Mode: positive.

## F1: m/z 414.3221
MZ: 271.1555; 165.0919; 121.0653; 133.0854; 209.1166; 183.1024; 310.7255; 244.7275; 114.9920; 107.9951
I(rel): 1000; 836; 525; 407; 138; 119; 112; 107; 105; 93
annotation: C14H23O5+ (loss of C9H21N); C10H13O2+; C8H9O+; -; -; C10H15O3+; -; -; -; -
Call: Ion C23H44NO5+, likely [M+NH4]+ of C23H40O5; structure open. Estimated probability 0.98. Retention 7.1 min.
Possible structures for C23H40O5 [M+NH4]+ (probability): CCCCCCC(C)(C)c1ccc(OCCOCCOCCOCCO)cc1 (0.19); none of these (0.81)

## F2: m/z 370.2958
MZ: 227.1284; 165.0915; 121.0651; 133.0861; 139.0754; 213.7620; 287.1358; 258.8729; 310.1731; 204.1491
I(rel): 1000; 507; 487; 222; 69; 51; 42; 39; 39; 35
annotation: C12H19O4+ (loss of C9H21N); C10H13O2+; C8H9O+; -; C8H11O2+; -; -; -; -; -
Call: Composition C21H40NO4+; not identified further. Likely class: Phenol ethers. Estimated probability 1.00. Retention 7.2 min.

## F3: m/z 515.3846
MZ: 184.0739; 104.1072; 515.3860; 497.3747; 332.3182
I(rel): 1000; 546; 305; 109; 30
annotation: C9H12O4+•; C5H14NO+; C31H51N2O4+ (precursor); C31H49N2O3+ (loss of H2O); -
Call: Ion C31H51N2O4+; neutral C31H50N2O4, RDBE 8; structure open. Retention 7.3 min.

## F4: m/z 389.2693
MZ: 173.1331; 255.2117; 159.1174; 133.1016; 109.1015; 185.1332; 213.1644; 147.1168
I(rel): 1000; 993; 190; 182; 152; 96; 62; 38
annotation: C13H17+; C19H27+ (loss of C5H10O4); C12H15+; C10H13+; C8H13+; C14H17+; C16H21+ (loss of C8H16O4); -
Call: Composition C24H37O4+; not identified further. Likely class: Prenol lipids. Estimated probability 1.00. Retention 7.3 min.

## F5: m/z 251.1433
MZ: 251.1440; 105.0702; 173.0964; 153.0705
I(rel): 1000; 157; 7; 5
annotation: C18H19O+ (precursor); C8H9+ (loss of C10H10O); C12H13O+ (loss of C6H6); -
Call: Composition C18H19O+; not identified further. Estimated probability 0.98. Retention 8.6 min.

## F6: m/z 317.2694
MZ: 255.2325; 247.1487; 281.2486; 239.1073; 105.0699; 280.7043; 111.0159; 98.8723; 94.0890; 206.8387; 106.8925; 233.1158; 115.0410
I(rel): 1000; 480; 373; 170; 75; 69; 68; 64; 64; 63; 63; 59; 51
annotation: C16H31O2+ (loss of C2H6O2); -; C18H33O2+ (loss of 2 H2O); -; C8H9+; -; -; -; -; -; -; -; -
Call: Ion C18H37O4+, likely [M+H]+ of C18H36O4; structure open. Estimated probability 0.96. Retention 8.6 min.
Possible structures for C18H36O4 [M+H]+ (probability): 2-(2-hydroxyethoxy)ethyl tetradecanoate, CCCCCCCCCCCCCC(=O)OCCOCCO (0.27); none of these (0.73)

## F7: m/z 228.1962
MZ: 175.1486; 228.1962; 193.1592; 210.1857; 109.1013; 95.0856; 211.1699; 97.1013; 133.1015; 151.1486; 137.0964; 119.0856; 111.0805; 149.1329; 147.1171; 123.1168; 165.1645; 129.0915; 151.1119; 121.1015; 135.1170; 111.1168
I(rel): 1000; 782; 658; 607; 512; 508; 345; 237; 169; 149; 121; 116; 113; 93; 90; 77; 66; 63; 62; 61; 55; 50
annotation: C13H19+ (loss of 2 H2O + NH3); C13H26NO2+ (precursor); C13H21O+ (loss of H2O + NH3); C13H24NO+ (loss of H2O); C8H13+ (loss of C5H13NO2); C7H11+ (loss of C6H15NO2); C13H23O2+ (loss of NH3); C7H13+ (loss of C6H13NO2); C10H13+ (loss of C3H13NO2); C11H19+ (loss of C2H7NO2); -; C9H11+ (loss of C4H15NO2); C7H11O+ (loss of C6H15NO); C11H17+ (loss of C2H9NO2); C11H15+ (loss of C2H11NO2); C9H15+ (loss of C4H11NO2); C12H21+ (loss of CH5NO2); C7H13O2+ (loss of C6H13N); C10H15O+ (loss of C3H11NO); C9H13+ (loss of C4H13NO2); C10H15+ (loss of C3H11NO2); C8H15+ (loss of C5H11NO2)
Call: Composition C13H26NO2+; not identified further. Likely class: Fatty Acyls. Estimated probability 1.00. Retention 10.0 min.

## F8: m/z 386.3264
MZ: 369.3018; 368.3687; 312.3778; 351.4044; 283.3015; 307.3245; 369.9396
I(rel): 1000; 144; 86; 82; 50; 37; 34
annotation: C22H41O4+ (loss of NH3); -; -; -; -; -; -
Call: Composition C22H44NO4+; not identified further. Estimated probability 0.97. Retention 10.2 min.
Possible structures for C22H40O4 [M+NH4]+ (probability): Octadecyl fumarate, CCCCCCCCCCCCCCCCCCOC(=O)C=CC(=O)O (0.17); 1,4,15,18-tetraoxadispiro[4.8.414.85]hexacosane, C1CCCCC2(CCCCCCCCC3(CCC1)OCCO3)OCCO2 (0.06); none of these (0.77)

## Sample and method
Organism or sample type: Homo sapiens
Instrument: LTQ Orbitrap Velos
Material: cells
Strain: HEK293T-ACE2
Treatment: SARS-CoV-2 infection (USA-WA1/2020)
Data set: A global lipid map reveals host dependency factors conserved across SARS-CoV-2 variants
